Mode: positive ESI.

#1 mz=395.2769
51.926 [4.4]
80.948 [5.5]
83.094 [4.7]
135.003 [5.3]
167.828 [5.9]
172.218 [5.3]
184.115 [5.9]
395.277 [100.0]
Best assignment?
Not annotated. RT = 335 s

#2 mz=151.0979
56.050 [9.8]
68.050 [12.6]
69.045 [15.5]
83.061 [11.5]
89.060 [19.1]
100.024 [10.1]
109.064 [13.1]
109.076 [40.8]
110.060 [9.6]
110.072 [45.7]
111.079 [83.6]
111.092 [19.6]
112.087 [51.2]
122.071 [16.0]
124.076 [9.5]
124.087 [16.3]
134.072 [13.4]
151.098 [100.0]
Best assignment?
Best ion formula, uncertain: C7H11N4+. RT = 414 s.
Assigned peaks: 56.050 C3H6N+ (C4H5N3 lost); 68.050 C4H6N+ (C3H5N3 lost); 69.045 C3H5N2+ (C4H6N2 lost); 83.061 C4H7N2+ (C3H4N2 lost); 109.064 C5H7N3+•; 109.076 C6H9N2+ (CH2N2 lost); 110.072 C5H8N3+ (C2H3N lost); 111.092 C6H11N2+ (CN2 lost); 112.087 C5H10N3+ (C2HN lost); 122.071 C6H8N3+ (CH3N lost); 124.087 C6H10N3+ (HCN lost); 134.072 C7H8N3+ (NH3 lost); 151.098 precursor

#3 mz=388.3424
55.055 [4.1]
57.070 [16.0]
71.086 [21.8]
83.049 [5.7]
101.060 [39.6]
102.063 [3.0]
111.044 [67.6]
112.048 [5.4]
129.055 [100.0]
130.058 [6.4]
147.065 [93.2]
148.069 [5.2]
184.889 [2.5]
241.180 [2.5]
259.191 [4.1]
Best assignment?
Ion formula C22H46NO4+; adduct and structure open. Class: Fatty Acyls. RT = 447 s.
Assigned peaks: 55.055 C4H7+; 57.070 C4H9+; 71.086 C5H11+; 83.049 C5H7O+; 101.060 C5H9O2+; 111.044 C6H7O2+; 129.055 C6H9O3+; 147.065 C6H11O4+; 259.191 C14H27O4+

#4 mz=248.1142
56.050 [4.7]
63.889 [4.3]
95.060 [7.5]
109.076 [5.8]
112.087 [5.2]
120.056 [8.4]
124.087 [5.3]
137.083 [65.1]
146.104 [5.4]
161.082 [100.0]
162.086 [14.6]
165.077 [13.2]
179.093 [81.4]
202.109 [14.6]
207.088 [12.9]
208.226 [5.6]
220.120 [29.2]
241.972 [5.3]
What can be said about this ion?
Best ion formula, uncertain: C11H14N5O2+. RT = 470 s.
Assigned peaks: 56.050 C3H6N+; 95.060 C5H7N2+; 109.076 C6H9N2+; 112.087 C5H10N3+; 120.056 C6H6N3+; 124.087 C6H10N3+; 137.083 C6H9N4+; 161.082 C8H9N4+ (C3H5NO2 lost); 165.077 C7H9N4O+ (C4H5NO lost); 179.093 C8H11N4O+ (C3H3NO lost); 202.109 C10H12N5+ (CH2O2 lost); 207.088 C9H11N4O2+ (C2H3N lost); 220.120 C10H14N5O+ (CO lost)

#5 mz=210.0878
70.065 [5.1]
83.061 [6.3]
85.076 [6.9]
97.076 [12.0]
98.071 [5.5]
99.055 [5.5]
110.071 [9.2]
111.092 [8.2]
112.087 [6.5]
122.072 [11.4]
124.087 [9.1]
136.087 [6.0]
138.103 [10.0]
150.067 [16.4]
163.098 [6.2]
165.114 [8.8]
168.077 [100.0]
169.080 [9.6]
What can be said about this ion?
Ion formula C9H12N3O3+; adduct and structure open. RT = 473 s.
Assigned peaks: 70.065 C4H8N+; 83.061 C4H7N2+; 85.076 C4H9N2+; 97.076 C5H9N2+; 98.071 C4H8N3+; 99.055 C4H7N2O+; 110.071 C5H8N3+; 111.092 C6H11N2+ (C3HNO3 lost); 112.087 C5H10N3+ (C4H2O3 lost); 122.072 C6H8N3+ (C3H4O3 lost); 124.087 C6H10N3+ (C3H2O3 lost); 136.087 C7H10N3+ (C2H2O3 lost); 138.103 C7H12N3+ (C2O3 lost); 150.067 C7H8N3O+ (C2H4O2 lost); 168.077 C7H10N3O2+ (C2H2O lost)
